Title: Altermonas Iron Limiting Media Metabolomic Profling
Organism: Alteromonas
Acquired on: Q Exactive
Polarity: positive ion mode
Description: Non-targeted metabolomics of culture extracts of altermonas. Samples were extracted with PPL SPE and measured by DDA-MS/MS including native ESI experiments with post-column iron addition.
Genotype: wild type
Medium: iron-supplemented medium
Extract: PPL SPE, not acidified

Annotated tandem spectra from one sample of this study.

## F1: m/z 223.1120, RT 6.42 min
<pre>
105.0340|194 C7H5O+,
117.0702|159 C9H9+,
145.0650|999 C10H9O+ (C6H6 lost),
149.0235|65,
182.1176|65,
195.1132|32,
205.1014|185 C16H13+ (H2O lost),
223.1118|487 C16H15O+ precursor
</pre>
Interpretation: Ion C16H15O+, likely [M+H]+ of C16H14O; structure open. Estimated probability 0.94.
Possible structures for C16H14O [M+H]+ (probability): 4-phenyl-3,4-dihydro-2H-naphthalen-1-one, O=C1CCC(c2ccccc2)c2ccccc21: 9%; Dypnone, CC(=CC(=O)c1ccccc1)c1ccccc1: 7%; none of these: 84%

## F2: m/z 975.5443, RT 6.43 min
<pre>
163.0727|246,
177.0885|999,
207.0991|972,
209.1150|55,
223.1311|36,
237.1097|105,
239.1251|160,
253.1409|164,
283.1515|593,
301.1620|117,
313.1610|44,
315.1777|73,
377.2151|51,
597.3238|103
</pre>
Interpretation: No confident match or formula.

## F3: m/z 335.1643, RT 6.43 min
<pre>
91.0548|240 C7H7+,
105.0339|841 C7H5O+,
105.0703|999 C8H9+,
117.0702|365 C9H9+,
143.0857|137 C11H11+,
155.0856|320 C12H11+,
167.0855|105 C13H11+,
169.1013|129 C13H13+,
176.1438|86,
193.1012|104 C15H13+,
195.0807|166 C14H11O+,
213.0913|154 C14H13O2+,
271.1479|105 C21H19+ (CH2O2 + H2O lost),
335.1651|460 C22H23O3+ precursor
</pre>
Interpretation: Ion formula C22H23O3+; adduct and structure open. Estimated probability 1.00.

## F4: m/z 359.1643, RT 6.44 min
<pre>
91.0548|160 C7H7+,
105.0339|108 C7H5O+,
105.0703|893 C8H9+,
217.1013|446 C17H13+,
219.0814|99 C16H11O+,
219.1167|183 C17H15+,
232.0883|98,
245.0961|508 C18H13O+,
255.1169|109 C20H15+,
281.1323|170 C22H17+ (C2H6O3 lost),
295.1481|717 C23H19+ (CH2O2 + H2O lost),
305.1324|216 C24H17+ (3 H2O lost),
323.1430|999 C24H19O+ (2 H2O lost),
341.1534|115 C24H21O2+ (H2O lost)
</pre>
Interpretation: Ion formula C24H23O3+; adduct and structure open. Estimated probability 0.98.

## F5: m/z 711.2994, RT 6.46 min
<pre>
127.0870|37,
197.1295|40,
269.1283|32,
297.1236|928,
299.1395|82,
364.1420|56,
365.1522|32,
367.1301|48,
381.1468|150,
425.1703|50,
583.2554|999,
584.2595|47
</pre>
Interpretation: No annotation.

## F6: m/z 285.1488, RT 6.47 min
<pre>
81.0705|12 C6H9+,
91.0548|29 C7H7+,
95.0861|11 C7H11+,
99.0446|12 C5H7O2+,
99.0810|73 C6H11O+,
117.0702|25 C9H9+,
141.0911|236 C8H13O2+,
145.0649|68 C10H9O+,
171.0442|157 C11H7O2+,
187.0754|24 C12H11O2+ (C6H10O lost),
189.0544|11 C11H9O3+ (C7H12 lost),
207.1016|34 C12H15O3+ (C6H6 lost),
229.1586|12 C16H21O+ (C2O2 lost),
285.1487|999 C18H21O3+ precursor
</pre>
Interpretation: Ion formula C18H21O3+; adduct and structure open. Estimated probability 1.00.

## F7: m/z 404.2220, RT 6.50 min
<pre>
91.0548|92 C7H7+,
105.0340|59 C7H5O+,
105.0704|563 C8H9+,
217.1014|147 C17H13+,
219.1165|72 C17H15+,
245.0963|413 C18H13O+,
255.1171|74 C20H15+,
275.1286|70,
281.1325|86,
287.1284|58,
295.1483|348 C23H19+,
305.1330|163 C24H17+ (C2H13NO3 lost),
323.1433|999 C24H19O+ (C2H11NO2 lost),
341.1538|361 C24H21O2+ (C2H9NO lost)
</pre>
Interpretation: Ion C26H30NO3+, likely [M+NH4]+ of C26H26O3; structure open. Estimated probability 0.93.

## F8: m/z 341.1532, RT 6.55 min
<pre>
91.0549|116 C7H7+,
105.0340|206 C7H5O+,
105.0704|999 C8H9+,
217.1016|168 C17H13+,
219.0806|81 C16H11O+,
219.1164|77 C17H15+,
245.0963|315 C18H13O+ (C6H8O lost),
279.2318|72,
281.1319|88 C22H17+ (C2H4O2 lost),
295.1472|115 C23H19+ (CH2O2 lost),
296.2580|72,
300.1667|83,
305.1321|103 C24H17+ (2 H2O lost),
323.1433|355 C24H19O+ (H2O lost)
</pre>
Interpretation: Ion formula C24H21O2+; adduct and structure open. Estimated probability 0.99.

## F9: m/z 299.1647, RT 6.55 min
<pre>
81.0342|13 C5H5O+,
83.0861|12 C6H11+,
85.1018|54 C6H13+,
91.0548|33 C7H7+,
95.0861|155 C7H11+,
109.1016|17 C8H13+,
113.0965|43 C7H13O+,
117.0702|29 C9H9+,
145.0649|67 C10H9O+,
155.1068|150 C9H15O2+,
171.0441|147 C11H7O2+,
187.0755|23 C12H11O2+,
221.1173|28 C13H17O3+ (C6H6 lost),
299.1644|999 C19H23O3+ precursor
</pre>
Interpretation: Ion formula C19H23O3+; adduct and structure open. Estimated probability 0.98.

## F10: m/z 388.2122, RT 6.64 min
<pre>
86.0969|68,
91.0549|147 C7H7+,
95.0862|46 C7H11+,
105.0339|309 C7H5O+,
105.0701|71 C8H9+,
136.0760|84,
138.0553|65,
138.0915|66,
163.0754|999 C10H11O2+,
207.0816|45 C15H11O+,
223.1326|76 C13H19O3+,
236.1375|56,
296.3313|56,
388.2074|73
</pre>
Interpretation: Ion formula C22H30NO5+; adduct and structure open. Estimated probability 0.96.

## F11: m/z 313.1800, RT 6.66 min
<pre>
91.0548|162 C7H7+,
109.1015|32 C8H13+,
113.0600|12 C6H9O2+,
115.0546|12 C9H7+,
117.0702|25 C9H9+,
127.1120|41 C8H15O+,
145.0649|60 C10H9O+,
149.0234|66 C8H5O3+,
169.1224|154 C10H17O2+,
171.0441|142 C11H7O2+,
187.0754|21 C12H11O2+,
193.1010|11 C15H13+,
235.1328|31 C14H19O3+ (C6H6 lost),
313.1799|999 C20H25O3+ precursor
</pre>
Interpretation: Ion formula C20H25O3+; adduct and structure open. Estimated probability 0.99.

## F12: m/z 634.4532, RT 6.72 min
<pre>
85.1018|202 C6H13+,
87.0447|171 C4H7O2+,
89.0603|999 C4H9O2+,
121.0651|235 C8H9O+,
131.0703|74 C6H11O3+,
133.0862|747 C6H13O3+,
147.0805|107 C10H11O+,
149.0960|71 C10H13O+,
165.0910|132 C10H13O2+,
177.1125|219 C8H17O4+,
247.2058|294 C17H27O+,
291.2318|390 C19H31O2+,
335.2581|82 C21H35O3+,
617.4271|163 C33H61O10+ (NH3 lost)
</pre>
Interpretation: Neutral formula C33H60O10 ([M+NH4]+); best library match Nonoxynol-9, SMILES CCCCCCCCCc1ccc(OCCOCCOCCOCCOCCOCCOCCOCCOCCO)cc1.

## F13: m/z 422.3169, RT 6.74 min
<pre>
131.0856|32,
159.1169|999 C12H15+,
219.1492|191 C13H19N2O+,
377.2587|283 C25H33N2O+ (C2H7N lost)
</pre>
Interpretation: Ion formula C27H40N3O+; adduct and structure open. Estimated probability 1.00.

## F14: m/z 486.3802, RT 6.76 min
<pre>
85.1017|114 C6H13+,
89.0603|625,
121.0651|447 C8H9O+,
133.0863|420,
147.0803|83 C10H11O+,
159.1170|82 C12H15+,
165.0911|331 C10H13O2+,
177.1122|84,
209.1174|152 C12H17O3+,
247.2059|72 C17H27O+,
291.2312|138,
315.1806|999 C16H27O6+,
441.3221|502 C25H45O6+ (C2H7N lost),
486.3793|822 C27H52NO6+ precursor
</pre>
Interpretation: Ion C27H52NO6+, likely [M+NH4]+ of C27H48O6; structure open. Estimated probability 0.90.

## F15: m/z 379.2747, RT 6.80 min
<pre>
131.0856|38,
159.1170|999 C12H15+,
161.1326|861 C12H17+,
219.1493|134 C13H19N2O+,
221.1650|53 C13H21N2O+,
379.2747|87 C25H35N2O+ precursor
</pre>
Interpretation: Ion formula C25H35N2O+; adduct and structure open. Estimated probability 1.00.

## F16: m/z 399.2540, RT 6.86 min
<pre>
167.0704|869 C9H11O3+,
181.0858|74 C10H13O3+,
195.1017|175 C11H15O3+,
209.1174|54 C12H17O3+,
223.1331|612 C13H19O3+,
229.1184|105,
229.1551|31,
237.1485|71 C14H21O3+,
279.1956|999 C17H27O3+,
358.1513|41
</pre>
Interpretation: Ion formula C25H35O4+; adduct and structure open. Estimated probability 0.95.

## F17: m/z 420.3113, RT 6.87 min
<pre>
91.0548|35 C7H7+,
119.0495|77 C8H7O+,
123.0443|84 C7H7O2+,
136.0759|999 C8H10NO+,
147.0443|65 C9H7O2+,
165.0548|642 C9H9O3+,
182.0814|935 C9H12NO3+
</pre>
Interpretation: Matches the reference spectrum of Tyr-C16:0. Formula C25H41NO4, ion [M+H]+, structure CCCCCCCCCCCCCCCC(=O)NC(Cc1ccc(O)cc1)C(=O)O. Chain, branch and double-bond positions are not determined.

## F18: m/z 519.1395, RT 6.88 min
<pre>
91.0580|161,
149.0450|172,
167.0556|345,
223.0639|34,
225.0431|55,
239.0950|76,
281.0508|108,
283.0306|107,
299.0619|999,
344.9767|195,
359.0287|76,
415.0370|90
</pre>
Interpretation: Unassigned.

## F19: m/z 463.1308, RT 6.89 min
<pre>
91.0579|132 C4H11S+,
129.0548|65,
167.0555|174,
223.0638|635,
223.1330|151,
225.0430|583,
227.0223|104,
281.0507|105,
283.0306|101,
285.0098|145,
297.0826|63,
299.0618|999 C16H9F2N2O2+,
335.2584|94,
355.0700|182
</pre>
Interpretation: Level 2: C23H25F3N2O5S | [M+H-2H2O]+ | CC1CN(c2ccc(OC(F)(F)F)cc2)CC(C)N1S(=O)(=O)c1cccc2c1CC(C(=O)O)C2

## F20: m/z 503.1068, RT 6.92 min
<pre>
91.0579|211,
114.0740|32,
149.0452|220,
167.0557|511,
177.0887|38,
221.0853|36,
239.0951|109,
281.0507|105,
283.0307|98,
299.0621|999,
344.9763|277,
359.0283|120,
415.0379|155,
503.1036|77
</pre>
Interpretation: Unknown.

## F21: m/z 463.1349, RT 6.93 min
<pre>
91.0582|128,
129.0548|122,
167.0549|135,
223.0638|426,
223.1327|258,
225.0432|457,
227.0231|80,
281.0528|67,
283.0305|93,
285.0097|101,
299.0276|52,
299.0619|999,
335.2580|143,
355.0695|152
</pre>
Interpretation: Unknown.

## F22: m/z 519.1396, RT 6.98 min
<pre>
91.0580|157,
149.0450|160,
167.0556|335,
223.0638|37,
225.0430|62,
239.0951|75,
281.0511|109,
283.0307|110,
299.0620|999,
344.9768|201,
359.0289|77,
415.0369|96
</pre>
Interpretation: No annotation.

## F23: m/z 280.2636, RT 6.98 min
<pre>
81.0706|721 C6H9+,
83.0862|508 C6H11+,
86.0971|268 C5H12N+,
95.0861|897 C7H11+,
97.1017|389 C7H13+,
109.1016|639 C8H13+,
120.0811|290 C8H10N+,
121.1014|287 C9H13+,
123.1172|349 C9H15+,
133.1013|269 C10H13+,
149.1326|267 C11H17+,
245.2266|645 C18H29+ (H2O + NH3 lost),
263.2371|999 C18H31O+ (NH3 lost),
280.2636|692 C18H34NO+ precursor
</pre>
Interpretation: Ion formula C18H34NO+; adduct and structure open. Estimated probability 1.00.

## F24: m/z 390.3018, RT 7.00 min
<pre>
81.0706|62 C6H9+,
83.0862|59 C6H11+,
91.0548|64 C7H7+,
95.0862|77 C7H11+,
97.1017|65 C7H13+,
107.0498|52 C7H7O+,
119.0495|67 C8H7O+,
134.0602|58 C8H8NO+,
135.0443|112 C8H7O2+,
136.0759|999 C8H10NO+,
319.2998|98 C22H39O+ (C2HNO2 lost),
336.3260|62,
372.2894|100 C24H38NO2+ (H2O lost),
390.3058|79
</pre>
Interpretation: Ion formula C24H40NO3+; adduct and structure open. Estimated probability 1.00.

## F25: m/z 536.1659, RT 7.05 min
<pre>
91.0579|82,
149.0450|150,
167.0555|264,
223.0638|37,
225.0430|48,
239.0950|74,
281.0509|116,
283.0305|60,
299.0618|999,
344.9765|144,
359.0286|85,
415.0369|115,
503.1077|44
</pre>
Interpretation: No annotation.

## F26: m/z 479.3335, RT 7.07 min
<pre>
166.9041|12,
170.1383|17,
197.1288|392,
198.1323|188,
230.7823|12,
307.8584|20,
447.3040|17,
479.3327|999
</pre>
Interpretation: Unknown.

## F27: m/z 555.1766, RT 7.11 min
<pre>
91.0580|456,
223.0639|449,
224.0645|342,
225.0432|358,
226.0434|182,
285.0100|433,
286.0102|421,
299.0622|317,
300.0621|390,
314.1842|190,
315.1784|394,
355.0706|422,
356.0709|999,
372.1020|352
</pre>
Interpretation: Not annotated.

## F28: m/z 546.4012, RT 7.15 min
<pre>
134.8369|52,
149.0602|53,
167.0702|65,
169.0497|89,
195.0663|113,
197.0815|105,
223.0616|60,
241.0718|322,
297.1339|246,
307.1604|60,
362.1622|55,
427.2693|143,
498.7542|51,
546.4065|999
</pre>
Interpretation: Unassigned.

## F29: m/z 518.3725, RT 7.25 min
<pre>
81.0704|47 C6H9+,
83.0863|35,
95.0862|40,
97.1018|36,
121.1015|32,
159.0653|999 C7H11O4+,
265.2523|45 C18H33O+,
357.2405|73,
381.2999|468 C23H41O4+,
441.3227|31,
477.2978|713
</pre>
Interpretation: Ion C27H52NO8+, likely [M+NH4]+ of C27H48O8; structure open. Estimated probability 0.95.
Possible structures for C27H48O8 [M+NH4]+ (probability): 2,3-diacetyloxypropyl 12-acetyloxyoctadecanoate, CCCCCCC(CCCCCCCCCCC(=O)OCC(COC(C)=O)OC(C)=O)OC(C)=O: 45%; 1,3-diacetyloxypropan-2-yl 12-acetyloxyoctadecanoate, CCCCCCC(CCCCCCCCCCC(=O)OC(COC(C)=O)COC(C)=O)OC(C)=O: 7%; CCCCCCCC(CCCCCCCCCC(=O)OCC(COC(C)=O)OC(C)=O)OC(C)=O: 6%; 2,3-diacetyloxypropyl 9-acetyloxyoctadecanoate, CCCCCCCCCC(CCCCCCCC(=O)OCC(COC(C)=O)OC(C)=O)OC(C)=O: 4%; 1,3-diacetyloxypropan-2-yl 10-acetyloxyoctadecanoate, CCCCCCCCC(CCCCCCCCC(=O)OC(COC(C)=O)COC(C)=O)OC(C)=O: 3%; none of these: 35%

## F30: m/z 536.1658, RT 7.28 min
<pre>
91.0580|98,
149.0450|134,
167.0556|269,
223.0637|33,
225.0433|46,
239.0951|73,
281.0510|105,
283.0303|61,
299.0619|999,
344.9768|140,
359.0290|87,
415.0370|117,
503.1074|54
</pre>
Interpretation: Unknown.

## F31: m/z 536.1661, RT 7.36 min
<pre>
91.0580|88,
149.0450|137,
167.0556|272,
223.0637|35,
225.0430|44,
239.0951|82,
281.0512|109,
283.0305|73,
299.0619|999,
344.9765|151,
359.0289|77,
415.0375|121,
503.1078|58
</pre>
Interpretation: Unassigned.

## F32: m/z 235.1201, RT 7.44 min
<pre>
76.9666|8,
82.0533|15,
83.0608|10,
110.0717|179 C5H8N3+,
120.0810|15,
138.0668|16 C6H8N3O+ (C5H7NO lost),
162.1030|69 C9H12N3+ (C2H3NO2 lost),
166.0613|50 C7H8N3O2+ (C4H7N lost),
190.0982|7 C10H12N3O+ (CH3NO lost),
194.0796|23,
194.0987|7,
207.1248|42 C10H15N4O+ (CO lost),
217.1091|21 C11H13N4O+ (H2O lost),
235.1196|999 C11H15N4O2+ precursor
</pre>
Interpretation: [M+H]+ of C11H14N4O2. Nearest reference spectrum Cyclo(his-pro), O=C1NC(Cc2cnc[nH]2)C(=O)N2CCCC12; the fit is partial, so an isomer is as likely.

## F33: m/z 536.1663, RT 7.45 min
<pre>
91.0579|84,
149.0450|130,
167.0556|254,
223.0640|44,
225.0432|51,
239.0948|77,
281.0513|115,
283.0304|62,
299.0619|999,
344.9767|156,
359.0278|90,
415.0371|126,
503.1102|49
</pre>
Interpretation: No confident match or formula.
